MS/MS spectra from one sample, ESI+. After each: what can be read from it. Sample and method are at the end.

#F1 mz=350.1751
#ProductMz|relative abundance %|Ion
86.0963|31|C5H12N+
136.0755|23|C8H10NO+
143.0823|100|C6H11N2O2+
191.0844|75|C7H15N2O2S+ loss of C7H13NO3
192.0885|18|
219.0807|87|C8H15N2O3S+ loss of C6H13NO2
254.0830|35|C12H16NO3S+ loss of C2H12N2O2
331.1272|70|
332.1371|20|
350.1744|47|precursor
Result: Likely formula C14H27N3O5S ([M+H]+, ion C14H28N3O5S+). Class: Carboxylic acids and derivatives. RT 138 s.

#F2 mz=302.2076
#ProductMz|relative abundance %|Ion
86.0952|21|
132.1017|13|C6H14NO2+ loss of C8H14N2O2
143.1177|60|C7H15N2O+ loss of C7H13NO3
157.1344|7|C8H17N2O+ loss of C6H11NO3
171.1131|100|C8H15N2O2+ loss of C6H13NO2
172.1150|9|
185.1299|12|
195.0917|8|
231.1730|8|
302.2053|20|precursor
Result: Likely formula C14H27N3O4 ([M+H]+, ion C14H28N3O4+). Class: Polypeptides. RT 129 s.
Chance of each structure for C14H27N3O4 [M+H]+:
Val-Ala-Ile, CCC(C)C(NC(=O)C(C)NC(=O)C(N)C(C)C)C(=O)O (0.12)
Val-Ala-Leu, CC(C)CC(NC(=O)C(C)NC(=O)C(N)C(C)C)C(=O)O (0.09)
none of these (0.79)

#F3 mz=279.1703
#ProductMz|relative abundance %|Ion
86.0959|12|C5H12N+ loss of C10H11NO3
120.0806|100|C8H10N+ loss of C7H13NO3
121.0841|8|
132.1028|4|C6H14NO2+ loss of C9H9NO
279.1702|69|precursor
Result: [M+H]+ of H-Phe-Leu-OH (C15H22N2O3); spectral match. CC(C)CC(NC(=O)C(N)Cc1ccccc1)C(=O)O The spectrum does not separate it from Phenylalanylisoleucine (CCC(C)C(NC(=O)C(N)Cc1ccccc1)C(=O)O). Belongs to Organic acids and derivatives / Carboxylic acids and derivatives. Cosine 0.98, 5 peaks. RT 154 s.

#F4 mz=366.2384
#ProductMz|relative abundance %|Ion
100.0758|9|C5H10NO+
120.0810|5|C8H10N+
137.0599|18|C8H9O2+
179.0687|3|
236.1292|39|C13H18NO3+ loss of C6H14N2O
237.1327|6|
247.1439|3|C14H19N2O2+ loss of C5H13NO2
349.2145|5|
364.1851|3|
366.2383|100|precursor
Result: Likely formula C19H31N3O4 ([M+H]+, ion C19H32N3O4+). RT 119 s.

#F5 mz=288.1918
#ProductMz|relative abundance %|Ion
86.0964|15|C5H12N+
129.1023|100|C6H13N2O+ loss of C7H13NO3
132.1028|37|C6H14NO2+ loss of C7H12N2O2
143.1186|9|C7H15N2O+ loss of C6H11NO3
157.0968|98|C7H13N2O2+ loss of C6H13NO2
158.0998|9|
171.1130|10|C8H15N2O2+ loss of C5H11NO2
189.1218|7|
270.1801|7|C13H24N3O3+ loss of H2O
288.1901|37|precursor
Result: Likely formula C13H25N3O4 ([M+H]+, ion C13H26N3O4+). RT 131 s.
Chance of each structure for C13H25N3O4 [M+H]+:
Gly-Val-Leu, CC(C)CC(NC(=O)C(NC(=O)CN)C(C)C)C(=O)O (0.16)
Gly-Leu-Val, CC(C)CC(NC(=O)CN)C(=O)NC(C(=O)O)C(C)C (0.11)
Gly-Val-Ile, CCC(C)C(NC(=O)C(NC(=O)CN)C(C)C)C(=O)O (0.09)
Gly-Ile-Val, CCC(C)C(NC(=O)CN)C(=O)NC(C(=O)O)C(C)C (0.07)
none of these (0.57)

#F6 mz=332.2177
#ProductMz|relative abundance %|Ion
86.0959|22|C5H12N+
128.1059|6|
171.1489|6|C9H19N2O+ loss of C6H11NO4
173.1286|100|C8H17N2O2+ loss of C7H13NO3
174.1316|15|
199.1444|6|C10H19N2O2+ loss of C5H11NO3
201.1229|77|C9H17N2O3+ loss of C6H13NO2
202.1244|8|
297.1140|14|
332.2165|13|precursor
Result: Likely formula C15H29N3O5 ([M+H]+, ion C15H30N3O5+). Class: Carboxylic acids and derivatives. RT 151 s.
Chance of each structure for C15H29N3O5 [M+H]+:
Ser-Leu-Leu, CC(C)CC(NC(=O)C(CC(C)C)NC(=O)C(N)CO)C(=O)O (0.23)
Ser-Leu-Ile, CCC(C)C(NC(=O)C(CC(C)C)NC(=O)C(N)CO)C(=O)O (0.09)
Ser-Ile-Leu, CCC(C)C(NC(=O)C(N)CO)C(=O)NC(CC(C)C)C(=O)O (0.07)
Ser-Ile-Ile, CCC(C)C(NC(=O)C(NC(=O)C(N)CO)C(C)CC)C(=O)O (0.05)
none of these (0.56)

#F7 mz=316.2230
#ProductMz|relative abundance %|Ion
86.0960|100|C5H12N+
132.1014|16|C6H14NO2+ loss of C9H16N2O2
136.0732|7|
157.1347|53|
185.1289|95|C9H17N2O2+ loss of C6H13NO2
186.1283|15|C13H16N+ loss of C2H14N2O4
188.0705|10|
203.1392|9|C9H19N2O3+ loss of C6H11NO
205.0964|8|
314.1949|11|
Result: Likely formula C15H29N3O4 ([M+H]+, ion C15H30N3O4+). RT 154 s.

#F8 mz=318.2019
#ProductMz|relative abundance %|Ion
86.0954|50|
116.0712|23|C5H10NO2+
159.1129|100|C7H15N2O2+ loss of C7H13NO3
171.1124|22|C8H15N2O2+ loss of C6H13NO3
173.1290|45|C8H17N2O2+ loss of C6H11NO3
187.1079|100|C8H15N2O3+ loss of C6H13NO2
199.1445|28|C10H19N2O2+ loss of C4H9NO3
201.1230|41|C9H17N2O3+ loss of C5H11NO2
316.1282|23|
318.1994|29|precursor
Result: Likely formula C14H27N3O5 ([M+H]+, ion C14H28N3O5+). Class: Carboxylic acids and derivatives. RT 125 s.
Chance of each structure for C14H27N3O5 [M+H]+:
Ser-Val-Ile, CCC(C)C(NC(=O)C(NC(=O)C(N)CO)C(C)C)C(=O)O (0.12)
Ser-Val-Leu, CC(C)CC(NC(=O)C(NC(=O)C(N)CO)C(C)C)C(=O)O (0.06)
none of these (0.82)

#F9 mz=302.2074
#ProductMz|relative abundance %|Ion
86.0965|28|C5H12N+
129.1018|9|C6H13N2O+ loss of C8H15NO3
132.0999|17|
143.1180|65|C7H15N2O+ loss of C7H13NO3
144.1221|7|
157.1332|19|C8H17N2O+ loss of C6H11NO3
171.1126|100|C8H15N2O2+ loss of C6H13NO2
185.1292|15|C9H17N2O2+ loss of C5H11NO2
231.1748|11|
302.2070|32|precursor
Result: Likely formula C14H27N3O4 ([M+H]+, ion C14H28N3O4+). RT 132 s.
Chance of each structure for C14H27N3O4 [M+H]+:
Val-Ala-Ile, CCC(C)C(NC(=O)C(C)NC(=O)C(N)C(C)C)C(=O)O (0.12)
Val-Ala-Leu, CC(C)CC(NC(=O)C(C)NC(=O)C(N)C(C)C)C(=O)O (0.09)
none of these (0.79)

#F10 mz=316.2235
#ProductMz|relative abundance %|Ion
86.0961|34|C5H12N+
132.1016|6|C6H14NO2+ loss of C9H16N2O2
157.1341|75|C8H17N2O+ loss of C7H13NO3
158.1367|5|
185.1277|100|C9H17N2O2+ loss of C6H13NO2
186.1319|6|
188.0687|5|
245.1830|7|
314.1823|11|
316.2220|28|precursor
Result: Likely formula C15H29N3O4 ([M+H]+, ion C15H30N3O4+). RT 153 s.
Chance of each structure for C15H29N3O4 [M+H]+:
Ala-Leu-Leu, CC(C)CC(NC(=O)C(CC(C)C)NC(=O)C(C)N)C(=O)O (0.06)
Ala-Ile-Ile, CCC(C)C(NC(=O)C(NC(=O)C(C)N)C(C)CC)C(=O)O (0.04)
Ala-Leu-Ile, CCC(C)C(NC(=O)C(CC(C)C)NC(=O)C(C)N)C(=O)O (0.03)
Ala-Ile-Leu, CCC(C)C(NC(=O)C(C)N)C(=O)NC(CC(C)C)C(=O)O (0.03)
none of these (0.84)

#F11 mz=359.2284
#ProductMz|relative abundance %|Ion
86.0968|37|C5H12N+
132.1023|53|C6H14NO2+
182.1298|40|
183.1134|68|C9H15N2O2+ loss of C7H16N2O3
200.1394|37|C9H18N3O2+ loss of C7H13NO3
228.1328|38|
341.2159|56|
342.2090|26|
357.2077|26|
359.2281|100|precursor
Result: Likely formula C16H30N4O5 ([M+H]+, ion C16H31N4O5+). RT 126 s.

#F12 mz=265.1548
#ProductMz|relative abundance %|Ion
86.0960|6|C5H12N+ loss of C9H9NO3
104.0530|7|
105.0565|5|C7H7N+•
106.0467|5|
116.0711|10|C5H10NO2+ loss of C9H11NO
120.0809|11|C8H10N+ loss of C6H11NO3
121.0844|4|
166.0863|50|C9H12NO2+ loss of C5H9NO
219.1473|4|
265.1551|100|precursor
Result: Likely formula C14H20N2O3 ([M+H]+, ion C14H21N2O3+). Class: Carboxylic acids and derivatives. RT 125 s.
Chance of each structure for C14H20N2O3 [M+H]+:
Valylphenylalanine, CC(C)C(N)C(=O)NC(Cc1ccccc1)C(=O)O (0.30)
none of these (0.70)

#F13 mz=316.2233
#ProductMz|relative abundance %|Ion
86.0957|50|C5H12N+
132.1021|6|C6H14NO2+ loss of C9H16N2O2
157.1338|100|C8H17N2O+ loss of C7H13NO3
158.1381|12|
185.1290|74|C9H17N2O2+ loss of C6H13NO2
186.1331|8|
245.1866|8|C12H25N2O3+ loss of C3H5NO
314.1756|8|
314.2073|6|
316.2269|13|
Result: Likely formula C15H29N3O4 ([M+H]+, ion C15H30N3O4+). RT 151 s.
Chance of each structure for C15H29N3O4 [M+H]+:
Ala-Leu-Leu, CC(C)CC(NC(=O)C(CC(C)C)NC(=O)C(C)N)C(=O)O (0.06)
Ala-Ile-Ile, CCC(C)C(NC(=O)C(NC(=O)C(C)N)C(C)CC)C(=O)O (0.04)
Ala-Leu-Ile, CCC(C)C(NC(=O)C(CC(C)C)NC(=O)C(C)N)C(=O)O (0.03)
Ala-Ile-Leu, CCC(C)C(NC(=O)C(C)N)C(=O)NC(CC(C)C)C(=O)O (0.03)
none of these (0.84)

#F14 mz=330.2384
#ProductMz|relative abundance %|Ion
86.0953|11|
132.1006|9|
171.1498|59|C9H19N2O+ loss of C7H13NO3
173.1288|16|C8H17N2O2+ loss of C8H15NO2
185.1648|11|C10H21N2O+ loss of C6H11NO3
199.1433|100|C10H19N2O2+ loss of C6H13NO2
200.1481|15|
201.1252|12|
231.1718|20|C14H21N3+•
330.2390|42|precursor
Result: Likely formula C16H31N3O4 ([M+H]+, ion C16H32N3O4+). RT 148 s.
Chance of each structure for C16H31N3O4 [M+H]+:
Val-Val-Ile, CCC(C)C(NC(=O)C(NC(=O)C(N)C(C)C)C(C)C)C(=O)O (0.16)
Val-Val-Leu, CC(C)CC(NC(=O)C(NC(=O)C(N)C(C)C)C(C)C)C(=O)O (0.12)
none of these (0.72)

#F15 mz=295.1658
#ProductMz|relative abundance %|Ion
86.0956|11|C5H12N+
119.0476|6|
132.1009|5|
136.0757|100|C8H10NO+ loss of C7H13NO3
137.0788|10|
295.1658|61|precursor
Result: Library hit: H-Tyr-Leu-OH; C15H22N2O4; [M+H]+; CC(C)CC(NC(=O)C(N)Cc1ccc(O)cc1)C(=O)O. Could also be H-Tyr-Ile-OH (CCC(C)C(NC(=O)C(N)Cc1ccc(O)cc1)C(=O)O). Class: Carboxylic acids and derivatives. RT 125 s.

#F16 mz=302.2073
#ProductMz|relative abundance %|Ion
86.0958|20|C5H12N+
120.0808|6|C8H10N+ loss of C6H18N2O4
132.1016|21|C6H14NO2+ loss of C8H14N2O2
143.1177|46|C7H15N2O+ loss of C7H13NO3
157.1333|19|C8H17N2O+ loss of C6H11NO3
171.1134|100|C8H15N2O2+ loss of C6H13NO2
172.1167|7|
185.1282|21|C9H17N2O2+ loss of C5H11NO2
203.1395|7|C9H19N2O3+ loss of C5H9NO
302.2080|31|precursor
Result: Likely formula C14H27N3O4 ([M+H]+, ion C14H28N3O4+). RT 131 s.
Chance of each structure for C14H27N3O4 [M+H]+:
Ala-Leu-Val, CC(C)CC(NC(=O)C(C)N)C(=O)NC(C(=O)O)C(C)C (0.17)
Ala-Ile-Val, CCC(C)C(NC(=O)C(C)N)C(=O)NC(C(=O)O)C(C)C (0.09)
Ala-Val-Leu, CC(C)CC(NC(=O)C(NC(=O)C(C)N)C(C)C)C(=O)O (0.03)
none of these (0.71)

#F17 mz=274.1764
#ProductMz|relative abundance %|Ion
86.0972|17|C5H12N+ loss of C7H12N2O4
115.0876|35|
120.0813|10|C8H10N+ loss of C4H14N2O4
129.1012|27|
130.0853|11|C6H12NO2+ loss of C6H12N2O2
132.1018|38|C6H14NO2+ loss of C6H10N2O2
143.0812|100|C6H11N2O2+ loss of C6H13NO2
203.1388|48|C9H19N2O3+ loss of C3H5NO
229.1495|12|
274.1736|46|precursor
Result: Likely formula C12H23N3O4 ([M+H]+, ion C12H24N3O4+). Class: Carboxylic acids and derivatives. RT 110 s.
Chance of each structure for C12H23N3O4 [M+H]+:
Ala-Ala-Leu, CC(C)CC(NC(=O)C(C)NC(=O)C(C)N)C(=O)O (0.38)
Ala-Ala-Ile, CCC(C)C(NC(=O)C(C)NC(=O)C(C)N)C(=O)O (0.08)
none of these (0.54)

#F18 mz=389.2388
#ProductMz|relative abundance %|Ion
86.0962|54|C5H12N+
173.1287|100|C8H17N2O2+
174.1308|8|
185.1279|8|C9H17N2O2+
189.1237|80|C8H17N2O3+
190.1255|8|
201.1244|52|C9H17N2O3+ loss of C8H16N2O3
314.2062|45|C15H28N3O4+ loss of C2H5NO2
387.2035|11|
389.2419|37|precursor
Result: Likely formula C17H32N4O6 ([M+H]+, ion C17H33N4O6+). Class: Polypeptides. RT 148 s.
Chance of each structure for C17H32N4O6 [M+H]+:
CC(C)CC(NC(=O)C(N)CO)C(=O)NC(CC(C)C)C(=O)NCC(=O)O (in silico) (0.12)
CCC(C)C(NC(=O)C(N)CO)C(=O)NC(CC(C)C)C(=O)NCC(=O)O (in silico) (0.03)
none of these (0.85)

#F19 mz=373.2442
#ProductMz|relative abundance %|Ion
86.0960|100|C5H12N+
132.1027|60|C6H14NO2+
196.1439|32|C10H18N3O+ loss of C7H15NO4
197.1274|39|C10H17N2O2+ loss of C7H16N2O3
214.1552|37|C10H20N3O2+ loss of C7H13NO3
242.1505|67|C11H20N3O3+ loss of C6H13NO2
245.1866|32|C12H25N2O3+ loss of C5H8N2O2
355.2295|41|
356.2206|31|
373.2419|72|precursor
Result: Likely formula C17H32N4O5 ([M+H]+, ion C17H33N4O5+). RT 154 s.

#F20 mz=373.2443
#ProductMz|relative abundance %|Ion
86.0956|71|C5H12N+
132.1016|37|C6H14NO2+
196.1445|51|C10H18N3O+ loss of C7H15NO4
197.1283|45|C10H17N2O2+ loss of C7H16N2O3
214.1527|48|
225.1257|16|C14H15N3+•
242.1490|47|C11H20N3O3+ loss of C6H13NO2
355.2338|52|C17H31N4O4+ loss of H2O
356.2278|21|
373.2430|100|precursor
Result: Likely formula C17H32N4O5 ([M+H]+, ion C17H33N4O5+). RT 153 s.
Chance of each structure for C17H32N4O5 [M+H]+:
Gln-Leu-Leu, CC(C)CC(NC(=O)C(CC(C)C)NC(=O)C(N)CCC(N)=O)C(=O)O (0.06)
Gln-Ile-Leu, CCC(C)C(NC(=O)C(N)CCC(N)=O)C(=O)NC(CC(C)C)C(=O)O (0.04)
Gln-Leu-Ile, CCC(C)C(NC(=O)C(CC(C)C)NC(=O)C(N)CCC(N)=O)C(=O)O (0.03)
none of these (0.87)

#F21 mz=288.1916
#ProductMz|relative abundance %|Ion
86.0959|37|C5H12N+
128.1090|6|
129.1020|89|C6H13N2O+ loss of C7H13NO3
132.1018|47|C6H14NO2+ loss of C7H12N2O2
133.1025|5|
143.1189|13|
157.0966|100|C7H13N2O2+ loss of C6H13NO2
189.1225|27|C8H17N2O3+ loss of C5H9NO
201.1233|7|C9H17N2O3+ loss of C4H9NO
288.1917|44|precursor
Result: Likely formula C13H25N3O4 ([M+H]+, ion C13H26N3O4+). RT 132 s.
Chance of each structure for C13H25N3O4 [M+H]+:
Gly-Val-Leu, CC(C)CC(NC(=O)C(NC(=O)CN)C(C)C)C(=O)O (0.16)
Gly-Leu-Val, CC(C)CC(NC(=O)CN)C(=O)NC(C(=O)O)C(C)C (0.11)
Gly-Val-Ile, CCC(C)C(NC(=O)C(NC(=O)CN)C(C)C)C(=O)O (0.09)
Gly-Ile-Val, CCC(C)C(NC(=O)CN)C(=O)NC(C(=O)O)C(C)C (0.07)
none of these (0.57)

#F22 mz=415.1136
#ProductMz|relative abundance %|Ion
162.0552|100|C9H8NO2+
163.0585|8|
190.0500|19|C10H8NO3+
208.0602|76|C10H10NO4+
209.0637|7|
229.1551|4|
Result: Ion formula C20H19N2O8+; adduct and structure open. RT 121 s.

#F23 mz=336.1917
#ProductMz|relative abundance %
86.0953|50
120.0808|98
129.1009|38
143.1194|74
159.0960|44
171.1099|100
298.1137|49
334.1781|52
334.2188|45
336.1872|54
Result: No confident match or formula. RT 148 s.

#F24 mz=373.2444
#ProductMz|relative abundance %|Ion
86.0957|100|C5H12N+
132.1019|52|C6H14NO2+
189.1203|23|
197.1294|31|C10H17N2O2+ loss of C7H16N2O3
215.1407|31|
242.1536|30|C16H20NO+ loss of CH13N3O4
243.1355|40|C14H17N3O+•
355.2334|18|C17H31N4O4+ loss of H2O
356.2216|31|
373.2441|56|precursor
Result: Likely formula C17H32N4O5 ([M+H]+, ion C17H33N4O5+). RT 156 s.

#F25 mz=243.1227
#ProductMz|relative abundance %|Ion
119.0853|27|C9H11+ loss of C3H8O5
137.0960|12|C9H13O+ loss of C3H6O4
161.0963|14|C11H13O+ loss of CH6O4
165.0910|41|C10H13O2+ loss of C2H6O3
179.1069|75|C11H15O2+ loss of CH2O2 + H2O
189.0910|9|C12H13O2+ loss of 3 H2O
207.1018|21|C12H15O3+ loss of 2 H2O
225.1122|100|C12H17O4+ loss of H2O
226.1141|8|
243.1232|11|precursor
Result: Likely formula C12H18O5 ([M+H]+, ion C12H19O5+). RT 156 s.
Chance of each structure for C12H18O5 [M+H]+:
O=C(O)CCC12CCCCC1(O)OC(=O)CC2 (0.10)
O=C(O)CCC1(CCC(=O)O)CCCCC1=O (0.09)
O=C(O)CCCCC1C(=O)CCC1CC(=O)O (in silico) (0.07)
CC1CCC(CC(=O)O)C(CCC(=O)O)C1=O (0.05)
3-[3-(2-carboxyethyl)-2-oxocyclohexyl]propanoic acid, O=C(O)CCC1CCCC(CCC(=O)O)C1=O (0.04)
none of these (0.65)

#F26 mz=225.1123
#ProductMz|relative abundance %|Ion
119.0854|83|C9H11+ loss of C3H6O4
133.1019|35|C10H13+ loss of C2H4O4
137.0967|53|C9H13O+ loss of C3H4O3
161.0981|37|
165.0906|84|C10H13O2+ loss of C2H4O2
167.1063|18|C10H15O2+ loss of C2H2O2
179.1065|100|C11H15O2+ loss of CH2O2
189.0924|39|
207.1032|57|
225.1090|41|
Result: Ion formula C12H17O4+; adduct and structure open. RT 155 s.

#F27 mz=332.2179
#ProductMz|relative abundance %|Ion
86.0961|13|C5H12N+
120.0805|10|C8H10N+
132.1039|9|
157.1322|10|
173.1281|100|C8H17N2O2+ loss of C7H13NO3
201.1232|79|C9H17N2O3+ loss of C6H13NO2
202.1255|14|
215.1415|10|
330.1196|10|
332.2151|31|precursor
Result: Likely formula C15H29N3O5 ([M+H]+, ion C15H30N3O5+). Class: Carboxylic acids and derivatives. RT 130 s.
Chance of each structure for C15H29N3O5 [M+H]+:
Ser-Leu-Leu, CC(C)CC(NC(=O)C(CC(C)C)NC(=O)C(N)CO)C(=O)O (0.23)
Ser-Leu-Ile, CCC(C)C(NC(=O)C(CC(C)C)NC(=O)C(N)CO)C(=O)O (0.09)
Ser-Ile-Leu, CCC(C)C(NC(=O)C(N)CO)C(=O)NC(CC(C)C)C(=O)O (0.07)
Ser-Ile-Ile, CCC(C)C(NC(=O)C(NC(=O)C(N)CO)C(C)CC)C(=O)O (0.05)
none of these (0.56)

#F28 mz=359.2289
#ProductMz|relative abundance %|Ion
86.0950|35|
132.1026|100|C6H14NO2+
182.1286|42|C9H16N3O+ loss of C7H15NO4
183.1130|66|C9H15N2O2+ loss of C7H16N2O3
200.1392|48|C9H18N3O2+ loss of C7H13NO3
228.1354|49|
229.1575|35|C14H19N3+•
341.2174|79|C16H29N4O4+ loss of H2O
342.2005|34|C16H28N3O5+ loss of NH3
359.2299|100|precursor
Result: Likely formula C16H30N4O5 ([M+H]+, ion C16H31N4O5+). RT 125 s.

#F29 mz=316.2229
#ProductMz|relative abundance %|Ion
86.0954|34|C5H12N+
129.1041|5|
132.1014|10|C6H14NO2+ loss of C9H16N2O2
157.1334|79|C8H17N2O+ loss of C7H13NO3
158.1354|7|
185.1282|100|C9H17N2O2+ loss of C6H13NO2
186.1322|12|
245.1882|6|
314.1882|4|
316.2184|16|
Result: Likely formula C15H29N3O4 ([M+H]+, ion C15H30N3O4+). RT 152 s.
Chance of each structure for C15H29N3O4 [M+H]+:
Ala-Leu-Leu, CC(C)CC(NC(=O)C(CC(C)C)NC(=O)C(C)N)C(=O)O (0.06)
Ala-Ile-Ile, CCC(C)C(NC(=O)C(NC(=O)C(C)N)C(C)CC)C(=O)O (0.04)
Ala-Leu-Ile, CCC(C)C(NC(=O)C(CC(C)C)NC(=O)C(C)N)C(=O)O (0.03)
Ala-Ile-Leu, CCC(C)C(NC(=O)C(C)N)C(=O)NC(CC(C)C)C(=O)O (0.03)
none of these (0.84)

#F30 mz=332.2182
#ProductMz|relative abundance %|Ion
86.0969|11|C5H12N+
128.1054|9|
173.1294|100|C8H17N2O2+ loss of C7H13NO3
187.1449|8|C9H19N2O2+ loss of C6H11NO3
201.1243|79|C9H17N2O3+ loss of C6H13NO2
202.1284|10|
215.1364|6|
231.1683|7|
330.1172|12|
332.2185|25|precursor
Result: Likely formula C15H29N3O5 ([M+H]+, ion C15H30N3O5+). Class: Carboxylic acids and derivatives. RT 129 s.
Chance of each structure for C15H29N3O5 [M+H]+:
Ser-Leu-Leu, CC(C)CC(NC(=O)C(CC(C)C)NC(=O)C(N)CO)C(=O)O (0.23)
Ser-Leu-Ile, CCC(C)C(NC(=O)C(CC(C)C)NC(=O)C(N)CO)C(=O)O (0.09)
Ser-Ile-Leu, CCC(C)C(NC(=O)C(N)CO)C(=O)NC(CC(C)C)C(=O)O (0.07)
Ser-Ile-Ile, CCC(C)C(NC(=O)C(NC(=O)C(N)CO)C(C)CC)C(=O)O (0.05)
none of these (0.56)

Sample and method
Species: Mus musculus
MS platform: maXis
Preparation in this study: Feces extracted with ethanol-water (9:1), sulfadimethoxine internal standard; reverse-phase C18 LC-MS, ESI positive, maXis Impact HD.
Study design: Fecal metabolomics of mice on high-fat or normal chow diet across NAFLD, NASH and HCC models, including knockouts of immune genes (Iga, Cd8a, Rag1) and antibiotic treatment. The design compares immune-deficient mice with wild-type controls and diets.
Extract: ethanol-water (9:1)
Time: 2-3 months
Method: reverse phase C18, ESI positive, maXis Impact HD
Material: feces
Antibiotics: none
Treatment: normal chow diet
Strain: FVB
Study: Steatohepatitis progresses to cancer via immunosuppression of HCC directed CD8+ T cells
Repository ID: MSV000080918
